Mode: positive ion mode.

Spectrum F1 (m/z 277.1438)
55.0548 <74> [C4H7+] 57.0705 <107> [C4H9+]
62.9777 <41> 64.9779 <337>
67.0546 <64> [C5H7+] 71.0859 <45> [C5H11+]
80.9482 <47> 81.0702 <74> [C6H9+ (loss of C10H12O4)]
84.9825 <42> 90.9769 <135>
92.0603 <53> 95.0858 <73> [C7H11+ (loss of C9H10O4)]
107.0858 <75> [C8H11+ (loss of C8H10O4)] 111.0811 <49> [C7H11O+ (loss of C9H10O3)]
114.9140 <51> 123.0808 <170> [C8H11O+ (loss of C8H10O3)]
149.0239 <999> [C8H5O3+ (loss of C8H16O)] 150.0274 <60>
156.1926 <51> 157.0500 <164> [C7H9O4+ (loss of C9H12)]
193.8764 <42> 213.9234 <79>
219.0577 <97> 260.2376 <81>
277.1430 <91> [C16H21O4+ precursor]
Assignment: Ion formula C16H21O4+; adduct and structure open. Confidence 0.93. Elutes at 271 s.

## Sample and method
MS platform: Q Exactive
Method: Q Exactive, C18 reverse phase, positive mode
Run type: blank
Title: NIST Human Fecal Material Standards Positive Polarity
